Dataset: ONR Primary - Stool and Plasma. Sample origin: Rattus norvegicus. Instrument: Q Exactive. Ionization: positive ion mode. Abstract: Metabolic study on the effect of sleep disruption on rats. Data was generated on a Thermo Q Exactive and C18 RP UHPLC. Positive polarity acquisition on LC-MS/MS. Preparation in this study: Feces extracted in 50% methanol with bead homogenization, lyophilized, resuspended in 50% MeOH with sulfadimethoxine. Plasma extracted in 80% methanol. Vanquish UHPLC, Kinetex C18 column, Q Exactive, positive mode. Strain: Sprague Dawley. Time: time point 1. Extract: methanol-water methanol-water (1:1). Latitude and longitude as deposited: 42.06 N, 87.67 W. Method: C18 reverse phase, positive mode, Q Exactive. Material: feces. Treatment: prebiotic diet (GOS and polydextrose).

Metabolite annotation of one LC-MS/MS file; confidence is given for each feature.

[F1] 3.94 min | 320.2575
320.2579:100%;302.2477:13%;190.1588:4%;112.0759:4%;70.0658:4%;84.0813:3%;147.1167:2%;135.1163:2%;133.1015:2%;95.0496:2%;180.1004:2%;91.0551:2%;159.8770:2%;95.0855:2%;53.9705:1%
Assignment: Likely formula C20H33NO2 ([M+H]+, ion C20H34NO2+). Confidence 0.71.
Fragment ions: 320.2579: C20H34NO2+ (precursor); 302.2477: C20H32NO+ (H2O lost); 190.1588: C13H20N+ (C7H14O2 lost); 147.1167: C11H15+ (C9H19NO2 lost); 135.1163: C10H15+ (C10H19NO2 lost); 133.1015: C10H13+ (C10H21NO2 lost); 112.0759: C6H10NO+; 95.0855: C7H11+; 95.0496: C6H7O+; 91.0551: C7H7+; 84.0813: C5H10N+; 70.0658: C4H8N+

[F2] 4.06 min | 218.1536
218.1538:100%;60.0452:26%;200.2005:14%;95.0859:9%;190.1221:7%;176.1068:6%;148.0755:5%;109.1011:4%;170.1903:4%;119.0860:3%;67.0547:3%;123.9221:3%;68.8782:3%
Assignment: The ion is C14H20NO+. Confidence 0.96.
Fragment ions: 218.1538: C14H20NO+ (precursor); 190.1221: C12H16NO+ (C2H4 lost); 176.1068: C11H14NO+ (C3H6 lost); 148.0755: C9H10NO+ (C5H10 lost); 119.0860: C9H11+ (C5H9NO lost); 109.1011: C8H13+ (C6H7NO lost); 95.0859: C7H11+ (C7H9NO lost); 67.0547: C5H7+ (C9H13NO lost); 60.0452: C2H6NO+ (C12H14 lost)

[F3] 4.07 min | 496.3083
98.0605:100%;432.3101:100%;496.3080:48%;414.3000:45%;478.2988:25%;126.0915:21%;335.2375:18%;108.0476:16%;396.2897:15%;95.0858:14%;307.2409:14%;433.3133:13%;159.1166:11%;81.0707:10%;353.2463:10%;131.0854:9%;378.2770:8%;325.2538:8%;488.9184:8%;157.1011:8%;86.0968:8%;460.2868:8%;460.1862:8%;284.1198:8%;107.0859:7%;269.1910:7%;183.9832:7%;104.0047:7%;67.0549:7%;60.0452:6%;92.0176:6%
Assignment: The ion is C27H46NO5S+. Likely class: Steroids and steroid derivatives. Confidence 0.97.
Fragment ions: 496.3080: C27H46NO5S+ (precursor); 478.2988: C27H44NO4S+ (H2O lost); 460.2868: C27H42NO3S+ (2 H2O lost); 432.3101: C26H42NO4+ (CH4OS lost); 414.3000: C26H40NO3+ (CH6O2S lost); 396.2897: C26H38NO2+ (CH8O3S lost); 335.2375: C24H31O+ (C3H15NO4S lost); 325.2538: C23H33O+ (C4H13NO4S lost); 269.1910: C19H25O+; 159.1166: C12H15+; 157.1011: C12H13+; 131.0854: C10H11+; 126.0915: C7H12NO+; 108.0476: C3H10NOS+; 107.0859: C8H11+; 98.0605: C5H8NO+; 95.0858: C7H11+; 86.0968: C5H12N+; 81.0707: C6H9+; 67.0549: C5H7+; 60.0452: C2H6NO+

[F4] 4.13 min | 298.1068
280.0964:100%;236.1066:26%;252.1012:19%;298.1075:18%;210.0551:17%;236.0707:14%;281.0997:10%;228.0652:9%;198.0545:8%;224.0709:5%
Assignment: Likely formula C17H15NO4 ([M+H]+, ion C17H16NO4+). Likely class: Isoquinolines and derivatives. Confidence 0.99.
Ranked candidates for C17H15NO4 [M+H]+: O=C(O)CCCCN1C(=O)c2cccc3cccc(c23)C1=O (in silico) (0.20); something else (0.80)
Fragment ions: 298.1075: C17H16NO4+ (precursor); 280.0964: C17H14NO3+ (H2O lost); 252.1012: C16H14NO2+ (CH2O2 lost); 236.1066: C16H14NO+ (CH2O3 lost); 236.0707: C15H10NO2+ (C2H6O2 lost); 228.0652: C13H10NO3+ (C4H6O lost); 224.0709: C14H10NO2+ (C3H6O2 lost); 210.0551: C13H8NO2+ (C4H8O2 lost); 198.0545: C12H8NO2+ (C5H8O2 lost)

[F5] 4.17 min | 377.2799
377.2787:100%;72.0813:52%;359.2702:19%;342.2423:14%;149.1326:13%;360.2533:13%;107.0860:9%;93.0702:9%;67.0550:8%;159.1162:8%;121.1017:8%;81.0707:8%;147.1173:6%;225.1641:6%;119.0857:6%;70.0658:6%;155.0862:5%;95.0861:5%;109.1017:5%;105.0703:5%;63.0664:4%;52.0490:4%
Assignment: The ion is C22H37N2O3+. Confidence 0.98.
Fragment ions: 377.2787: C22H37N2O3+ (precursor); 360.2533: C22H34NO3+ (NH3 lost); 359.2702: C22H35N2O2+ (H2O lost); 342.2423: C22H32NO2+ (H2O + NH3 lost); 159.1162: C12H15+; 155.0862: C12H11+; 149.1326: C11H17+; 147.1173: C11H15+; 121.1017: C9H13+; 119.0857: C9H11+; 109.1017: C8H13+; 107.0860: C8H11+; 105.0703: C8H9+; 95.0861: C7H11+; 93.0702: C7H9+; 81.0707: C6H9+; 72.0813: C4H10N+; 70.0658: C4H8N+; 67.0550: C5H7+

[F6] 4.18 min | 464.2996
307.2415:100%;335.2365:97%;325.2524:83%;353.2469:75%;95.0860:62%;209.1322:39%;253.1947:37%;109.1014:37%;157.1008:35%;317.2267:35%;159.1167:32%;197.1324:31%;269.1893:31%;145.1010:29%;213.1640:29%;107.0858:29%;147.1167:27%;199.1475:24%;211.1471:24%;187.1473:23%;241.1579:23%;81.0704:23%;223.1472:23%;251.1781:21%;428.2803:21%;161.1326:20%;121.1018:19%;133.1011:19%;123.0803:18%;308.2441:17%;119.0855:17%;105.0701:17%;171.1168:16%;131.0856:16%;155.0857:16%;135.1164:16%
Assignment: Likely formula C26H41NO6 ([M+H]+, ion C26H42NO6+). Likely class: Steroids and steroid derivatives. Confidence 0.97.
Ranked candidates for C26H41NO6 [M+H]+: CC(=CCC(=O)NCC(=O)O)C1CCC2C3C(O)C(O)C4CC(O)CCC4(C)C3CCC12C (in silico) (0.11); something else (0.89)
Fragment ions: 428.2803: C26H38NO4+ (2 H2O lost); 353.2469: C24H33O2+ (C2H9NO4 lost); 335.2365: C24H31O+ (C2H11NO5 lost); 325.2524: C23H33O+ (C3H9NO5 lost); 317.2267: C24H29+ (C2H13NO6 lost); 307.2415: C23H31+ (C3H11NO6 lost); 269.1893: C19H25O+ (C7H17NO5 lost); 253.1947: C19H25+; 241.1579: C17H21O+; 213.1640: C16H21+; 209.1322: C16H17+; 199.1475: C15H19+; 197.1324: C15H17+; 187.1473: C14H19+; 171.1168: C13H15+; 161.1326: C12H17+; 159.1167: C12H15+; 157.1008: C12H13+; 155.0857: C12H11+; 147.1167: C11H15+; 145.1010: C11H13+; 135.1164: C10H15+; 133.1011: C10H13+; 131.0856: C10H11+; 123.0803: C8H11O+; 121.1018: C9H13+; 119.0855: C9H11+; 109.1014: C8H13+; 107.0858: C8H11+; 105.0701: C8H9+; 95.0860: C7H11+; 81.0704: C6H9+

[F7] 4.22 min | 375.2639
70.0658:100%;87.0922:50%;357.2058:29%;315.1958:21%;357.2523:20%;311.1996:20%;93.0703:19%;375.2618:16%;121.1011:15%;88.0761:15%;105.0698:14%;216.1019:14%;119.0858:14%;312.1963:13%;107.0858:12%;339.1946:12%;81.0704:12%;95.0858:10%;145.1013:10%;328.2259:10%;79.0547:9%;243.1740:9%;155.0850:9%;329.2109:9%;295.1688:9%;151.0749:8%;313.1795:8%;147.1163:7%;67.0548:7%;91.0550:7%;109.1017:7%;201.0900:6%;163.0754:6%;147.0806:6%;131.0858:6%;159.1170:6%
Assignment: Best ion formula, uncertain: C22H35N2O3+. Another ion of the same compound would help confirm this. Confidence 0.54.
Fragment ions: 375.2618: C22H35N2O3+ (precursor); 329.2109: C21H29O3+ (CH6N2 lost); 315.1958: C20H27O3+ (C2H8N2 lost); 312.1963: C20H26NO2+ (C2H9NO lost); 311.1996: C21H27O2+ (CH8N2O lost); 243.1740: C17H23O+ (C5H12N2O2 lost); 216.1019: C13H14NO2+ (C9H21NO lost); 163.0754: C10H11O2+; 159.1170: C12H15+; 155.0850: C12H11+; 151.0749: C9H11O2+; 147.1163: C11H15+; 147.0806: C10H11O+; 145.1013: C11H13+; 131.0858: C10H11+; 121.1011: C9H13+; 119.0858: C9H11+; 109.1017: C8H13+; 107.0858: C8H11+; 105.0698: C8H9+; 95.0858: C7H11+; 93.0703: C7H9+; 91.0550: C7H7+; 88.0761: C4H10NO+; 87.0922: C4H11N2+; 81.0704: C6H9+; 79.0547: C6H7+; 70.0658: C4H8N+; 67.0548: C5H7+

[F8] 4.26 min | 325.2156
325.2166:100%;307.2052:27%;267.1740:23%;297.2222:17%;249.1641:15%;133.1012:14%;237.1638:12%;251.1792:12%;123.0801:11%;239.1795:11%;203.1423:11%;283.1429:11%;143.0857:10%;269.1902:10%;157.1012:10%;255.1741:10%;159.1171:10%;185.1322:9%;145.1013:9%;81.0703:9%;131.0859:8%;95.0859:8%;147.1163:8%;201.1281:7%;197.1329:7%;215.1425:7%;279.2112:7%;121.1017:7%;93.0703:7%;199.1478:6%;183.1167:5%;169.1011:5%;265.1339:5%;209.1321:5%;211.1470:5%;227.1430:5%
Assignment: The ion is C22H29O2+. Confidence 1.00.
Fragment ions: 325.2166: C22H29O2+ (precursor); 307.2052: C22H27O+ (H2O lost); 297.2222: C21H29O+ (CO lost); 279.2112: C21H27+ (CH2O2 lost); 269.1902: C19H25O+ (C3H4O lost); 267.1740: C19H23O+ (C3H6O lost); 255.1741: C18H23O+ (C4H6O lost); 251.1792: C19H23+ (C3H6O2 lost); 249.1641: C19H21+ (C3H8O2 lost); 239.1795: C18H23+ (C4H6O2 lost); 237.1638: C18H21+ (C4H8O2 lost); 227.1430: C16H19O+ (C6H10O lost); 215.1425: C15H19O+ (C7H10O lost); 209.1321: C16H17+ (C6H12O2 lost); 203.1423: C14H19O+ (C8H10O lost); 201.1281: C14H17O+ (C8H12O lost); 199.1478: C15H19+ (C7H10O2 lost); 197.1329: C15H17+ (C7H12O2 lost); 185.1322: C14H17+ (C8H12O2 lost); 183.1167: C14H15+ (C8H14O2 lost); 169.1011: C13H13+ (C9H16O2 lost); 159.1171: C12H15+ (C10H14O2 lost); 157.1012: C12H13+ (C10H16O2 lost); 147.1163: C11H15+ (C11H14O2 lost); 145.1013: C11H13+ (C11H16O2 lost); 143.0857: C11H11+ (C11H18O2 lost); 133.1012: C10H13+ (C12H16O2 lost); 131.0859: C10H11+ (C12H18O2 lost); 123.0801: C8H11O+; 121.1017: C9H13+; 95.0859: C7H11+; 93.0703: C7H9+; 81.0703: C6H9+

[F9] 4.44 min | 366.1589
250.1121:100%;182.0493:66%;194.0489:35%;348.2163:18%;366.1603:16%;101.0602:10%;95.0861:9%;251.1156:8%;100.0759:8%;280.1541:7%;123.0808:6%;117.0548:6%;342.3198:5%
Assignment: Likely formula C16H23N5O3S ([M+H]+, ion C16H24N5O3S+). Confidence 0.92.
Ranked candidates for C16H23N5O3S [M+H]+: CSc1nc(NCC=C(C)C)c2ncn(C3CC(O)C(CO)O3)c2n1 (in silico) (0.19); something else (0.81)
Fragment ions: 366.1603: C16H24N5O3S+ (precursor); 250.1121: C11H16N5S+ (C5H8O3 lost); 194.0489: C7H8N5S+ (C9H16O3 lost); 182.0493: C6H8N5S+ (C10H16O3 lost); 123.0808: C8H11O+; 117.0548: C5H9O3+; 101.0602: C5H9O2+; 100.0759: C5H10NO+; 95.0861: C7H11+

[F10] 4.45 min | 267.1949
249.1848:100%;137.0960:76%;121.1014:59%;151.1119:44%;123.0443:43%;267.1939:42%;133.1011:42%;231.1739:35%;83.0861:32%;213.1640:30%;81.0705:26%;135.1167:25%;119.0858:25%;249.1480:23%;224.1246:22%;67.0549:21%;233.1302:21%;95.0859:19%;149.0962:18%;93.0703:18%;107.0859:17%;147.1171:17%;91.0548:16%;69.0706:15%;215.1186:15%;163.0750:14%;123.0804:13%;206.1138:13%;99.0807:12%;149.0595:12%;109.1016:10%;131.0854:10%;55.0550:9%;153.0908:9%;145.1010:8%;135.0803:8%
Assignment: The ion is C16H27O3+. Confidence 1.00.
Fragment ions: 267.1939: C16H27O3+ (precursor); 249.1848: C16H25O2+ (H2O lost); 231.1739: C16H23O+ (2 H2O lost); 213.1640: C16H21+ (3 H2O lost); 153.0908: C9H13O2+ (C7H14O lost); 151.1119: C10H15O+ (C6H12O2 lost); 149.0962: C10H13O+ (C6H14O2 lost); 147.1171: C11H15+ (C5H12O3 lost); 145.1010: C11H13+ (C5H14O3 lost); 137.0960: C9H13O+ (C7H14O2 lost); 135.1167: C10H15+ (C6H12O3 lost); 135.0803: C9H11O+ (C7H16O2 lost); 133.1011: C10H13+ (C6H14O3 lost); 131.0854: C10H11+ (C6H16O3 lost); 123.0804: C8H11O+ (C8H16O2 lost); 123.0443: C7H7O2+ (C9H20O lost); 121.1014: C9H13+ (C7H14O3 lost); 119.0858: C9H11+ (C7H16O3 lost); 109.1016: C8H13+ (C8H14O3 lost); 107.0859: C8H11+ (C8H16O3 lost); 99.0807: C6H11O+ (C10H16O2 lost); 95.0859: C7H11+ (C9H16O3 lost); 93.0703: C7H9+ (C9H18O3 lost); 91.0548: C7H7+ (C9H20O3 lost); 83.0861: C6H11+ (C10H16O3 lost); 81.0705: C6H9+ (C10H18O3 lost); 69.0706: C5H9+ (C11H18O3 lost); 67.0549: C5H7+; 55.0550: C4H7+

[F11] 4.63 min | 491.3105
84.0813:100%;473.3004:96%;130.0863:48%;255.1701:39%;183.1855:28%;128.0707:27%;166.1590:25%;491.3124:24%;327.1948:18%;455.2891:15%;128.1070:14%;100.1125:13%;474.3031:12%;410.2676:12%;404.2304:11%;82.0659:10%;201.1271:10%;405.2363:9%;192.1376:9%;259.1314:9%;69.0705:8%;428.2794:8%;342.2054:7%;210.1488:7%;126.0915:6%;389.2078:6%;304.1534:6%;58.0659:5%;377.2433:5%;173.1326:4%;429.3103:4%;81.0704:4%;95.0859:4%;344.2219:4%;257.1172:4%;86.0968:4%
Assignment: Best ion formula, uncertain: C27H43N2O6+. Confidence 0.77.
Fragment ions: 491.3124: C27H43N2O6+ (precursor); 473.3004: C27H41N2O5+ (H2O lost); 455.2891: C27H39N2O4+ (2 H2O lost); 429.3103: C26H41N2O3+ (CH2O3 lost); 428.2794: C26H38NO4+ (CH5NO2 lost); 410.2676: C23H38O6+•; 404.2304: C22H32N2O5+•; 389.2078: C21H29N2O5+ (C6H14O lost); 377.2433: C21H33N2O4+ (C6H10O2 lost); 344.2219: C21H30NO3+ (C6H13NO3 lost); 342.2054: C21H28NO3+ (C6H15NO3 lost); 327.1948: C21H27O3+ (C6H16N2O3 lost); 304.1534: C17H22NO4+ (C10H21NO2 lost); 257.1172: C16H17O3+; 255.1701: C13H23N2O3+; 210.1488: C12H20NO2+; 201.1271: C14H17O+; 192.1376: C12H18NO+; 183.1855: C11H23N2+; 173.1326: C13H17+; 166.1590: C11H20N+; 130.0863: C6H12NO2+; 128.1070: C7H14NO+; 128.0707: C6H10NO2+; 126.0915: C7H12NO+; 100.1125: C6H14N+; 95.0859: C7H11+; 86.0968: C5H12N+; 84.0813: C5H10N+; 82.0659: C5H8N+; 81.0704: C6H9+; 69.0705: C5H9+; 58.0659: C3H8N+

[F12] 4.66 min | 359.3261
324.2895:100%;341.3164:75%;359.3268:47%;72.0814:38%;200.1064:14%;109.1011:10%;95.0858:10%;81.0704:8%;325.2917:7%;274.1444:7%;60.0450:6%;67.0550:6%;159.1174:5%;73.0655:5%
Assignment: Likely formula C20H42N2O3 ([M+H]+, ion C20H43N2O3+). Confidence 0.97.
Ranked candidates for C20H42N2O3 [M+H]+: NCCCCNC(=O)CCCCCCCCC(O)CCCCCCO (in silico) (0.09); NCCCCNC(=O)CCCCCCCC(O)CCCCCCCO (in silico) (0.07); something else (0.84)
Fragment ions: 359.3268: C20H43N2O3+ (precursor); 341.3164: C20H41N2O2+ (H2O lost); 324.2895: C20H38NO2+ (H2O + NH3 lost); 159.1174: C12H15+; 109.1011: C8H13+; 95.0858: C7H11+; 81.0704: C6H9+; 73.0655: C4H9O+; 72.0814: C4H10N+; 67.0550: C5H7+; 60.0450: C2H6NO+

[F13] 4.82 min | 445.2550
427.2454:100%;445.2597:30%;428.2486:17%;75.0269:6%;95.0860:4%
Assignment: Likely formula C24H38O6 ([M+Na]+, ion C24H38NaO6+). Confidence 0.93.
Fragment ions: 445.2597: C24H38NaO6+ (precursor); 427.2454: C24H36NaO5+ (H2O lost); 95.0860: C7H11+

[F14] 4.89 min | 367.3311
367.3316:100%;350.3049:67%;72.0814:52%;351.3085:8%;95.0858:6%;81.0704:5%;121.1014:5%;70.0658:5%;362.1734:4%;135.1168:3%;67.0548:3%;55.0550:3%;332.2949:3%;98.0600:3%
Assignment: The ion is C22H43N2O2+. Confidence 0.99.
Fragment ions: 367.3316: C22H43N2O2+ (precursor); 350.3049: C22H40NO2+ (NH3 lost); 332.2949: C22H38NO+ (H2O + NH3 lost); 135.1168: C10H15+; 121.1014: C9H13+; 98.0600: C5H8NO+; 95.0858: C7H11+; 81.0704: C6H9+; 72.0814: C4H10N+; 70.0658: C4H8N+; 67.0548: C5H7+; 55.0550: C4H7+

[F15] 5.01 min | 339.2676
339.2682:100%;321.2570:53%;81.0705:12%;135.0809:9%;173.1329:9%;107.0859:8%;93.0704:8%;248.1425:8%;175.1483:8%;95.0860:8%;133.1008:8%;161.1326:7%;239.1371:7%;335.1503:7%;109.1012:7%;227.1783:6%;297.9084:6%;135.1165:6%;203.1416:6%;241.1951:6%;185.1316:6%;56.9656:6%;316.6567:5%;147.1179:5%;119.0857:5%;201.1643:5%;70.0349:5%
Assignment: Best ion formula, uncertain: C24H35O+. Confidence 0.82.
Fragment ions: 339.2682: C24H35O+ (precursor); 321.2570: C24H33+ (H2O lost); 241.1951: C18H25+ (C6H10O lost); 201.1643: C15H21+ (C9H14O lost); 175.1483: C13H19+ (C11H16O lost); 173.1329: C13H17+ (C11H18O lost); 161.1326: C12H17+ (C12H18O lost); 147.1179: C11H15+ (C13H20O lost); 135.1165: C10H15+; 135.0809: C9H11O+; 133.1008: C10H13+; 119.0857: C9H11+; 109.1012: C8H13+; 107.0859: C8H11+; 95.0860: C7H11+; 93.0704: C7H9+; 81.0705: C6H9+

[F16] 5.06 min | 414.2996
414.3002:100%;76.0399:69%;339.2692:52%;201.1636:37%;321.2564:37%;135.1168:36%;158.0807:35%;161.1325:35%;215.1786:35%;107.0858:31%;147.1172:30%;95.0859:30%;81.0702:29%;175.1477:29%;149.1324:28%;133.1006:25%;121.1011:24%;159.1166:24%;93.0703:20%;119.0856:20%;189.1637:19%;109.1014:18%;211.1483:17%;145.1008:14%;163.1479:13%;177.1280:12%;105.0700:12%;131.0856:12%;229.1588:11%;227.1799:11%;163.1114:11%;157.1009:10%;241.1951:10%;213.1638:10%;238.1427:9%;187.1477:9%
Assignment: Putatively Glycoursodeoxycholic acid (C26H43NO5, [M+H-2H2O]+): CC(CCC(=O)NCC(=O)O)C1CCC2C3C(O)CC4CC(O)CCC4(C)C3CCC12C The isomer glycodeoxycholic acid (CC(CCC(=O)NCC(=O)O)C1CCC2C3CCC4CC(O)CCC4(C)C3CC(O)C12C) fits about as well.
Fragment ions: 414.3002: C26H40NO3+ (precursor); 339.2692: C24H35O+ (C2H5NO2 lost); 241.1951: C18H25+ (C8H15NO3 lost); 229.1588: C16H21O+ (C10H19NO2 lost); 227.1799: C17H23+ (C9H17NO3 lost); 213.1638: C16H21+; 211.1483: C16H19+; 201.1636: C15H21+; 189.1637: C14H21+; 187.1477: C14H19+; 177.1280: C12H17O+; 175.1477: C13H19+; 163.1479: C12H19+; 163.1114: C11H15O+; 161.1325: C12H17+; 159.1166: C12H15+; 158.0807: C7H12NO3+; 149.1324: C11H17+; 147.1172: C11H15+; 145.1008: C11H13+; 135.1168: C10H15+; 133.1006: C10H13+; 131.0856: C10H11+; 121.1011: C9H13+; 119.0856: C9H11+; 109.1014: C8H13+; 107.0858: C8H11+; 105.0700: C8H9+; 95.0859: C7H11+; 93.0703: C7H9+; 81.0702: C6H9+; 76.0399: C2H6NO2+

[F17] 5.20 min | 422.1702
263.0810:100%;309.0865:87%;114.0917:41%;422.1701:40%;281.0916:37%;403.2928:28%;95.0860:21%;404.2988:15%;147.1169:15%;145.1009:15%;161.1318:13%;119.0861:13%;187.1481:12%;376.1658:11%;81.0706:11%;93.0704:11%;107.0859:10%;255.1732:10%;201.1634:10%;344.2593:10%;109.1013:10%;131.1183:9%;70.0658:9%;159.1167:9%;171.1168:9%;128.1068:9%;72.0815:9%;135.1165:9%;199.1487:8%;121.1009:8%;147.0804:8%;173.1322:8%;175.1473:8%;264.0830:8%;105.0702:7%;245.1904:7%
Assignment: Likely formula C23H23N3O5 ([M+H]+, ion C23H24N3O5+). Confidence 0.76.
Fragment ions: 422.1701: C23H24N3O5+ (precursor); 376.1658: C22H22N3O3+ (CH2O2 lost); 309.0865: C17H13N2O4+ (C6H11NO lost); 281.0916: C16H13N2O3+ (C7H11NO2 lost); 263.0810: C16H11N2O2+ (C7H13NO3 lost); 199.1487: C15H19+; 187.1481: C14H19+; 173.1322: C13H17+; 171.1168: C13H15+; 161.1318: C12H17+; 159.1167: C12H15+; 147.1169: C11H15+; 147.0804: C10H11O+; 145.1009: C11H13+; 135.1165: C10H15+; 131.1183: C6H15N2O+; 128.1068: C7H14NO+; 121.1009: C9H13+; 119.0861: C9H11+; 114.0917: C6H12NO+; 109.1013: C8H13+; 107.0859: C8H11+; 105.0702: C8H9+; 95.0860: C7H11+; 93.0704: C7H9+; 81.0706: C6H9+; 72.0815: C4H10N+; 70.0658: C4H8N+

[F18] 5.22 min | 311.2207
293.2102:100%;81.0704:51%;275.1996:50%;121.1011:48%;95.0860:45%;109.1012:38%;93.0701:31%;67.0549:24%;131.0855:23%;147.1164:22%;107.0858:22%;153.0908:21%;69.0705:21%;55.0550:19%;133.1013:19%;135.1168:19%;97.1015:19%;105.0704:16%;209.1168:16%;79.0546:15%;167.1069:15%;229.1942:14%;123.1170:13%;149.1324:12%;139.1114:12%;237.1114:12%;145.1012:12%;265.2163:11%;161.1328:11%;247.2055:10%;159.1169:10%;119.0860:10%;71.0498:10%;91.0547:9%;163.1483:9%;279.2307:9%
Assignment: The ion is C18H31O4+. Confidence 1.00.
Fragment ions: 293.2102: C18H29O3+ (H2O lost); 265.2163: C17H29O2+ (CH2O2 lost); 247.2055: C17H27O+ (CH2O2 + H2O lost); 209.1168: C12H17O3+ (C6H14O lost); 167.1069: C10H15O2+ (C8H16O2 lost); 163.1483: C12H19+ (C6H12O4 lost); 161.1328: C12H17+ (C6H14O4 lost); 159.1169: C12H15+ (C6H16O4 lost); 153.0908: C9H13O2+ (C9H18O2 lost); 149.1324: C11H17+ (C7H14O4 lost); 147.1164: C11H15+ (C7H16O4 lost); 145.1012: C11H13+ (C7H18O4 lost); 139.1114: C9H15O+ (C9H16O3 lost); 135.1168: C10H15+ (C8H16O4 lost); 133.1013: C10H13+ (C8H18O4 lost); 131.0855: C10H11+ (C8H20O4 lost); 123.1170: C9H15+ (C9H16O4 lost); 121.1011: C9H13+ (C9H18O4 lost); 119.0860: C9H11+ (C9H20O4 lost); 109.1012: C8H13+; 107.0858: C8H11+; 105.0704: C8H9+; 97.1015: C7H13+; 95.0860: C7H11+; 93.0701: C7H9+; 91.0547: C7H7+; 81.0704: C6H9+; 79.0546: C6H7+; 71.0498: C4H7O+; 69.0705: C5H9+; 67.0549: C5H7+; 55.0550: C4H7+
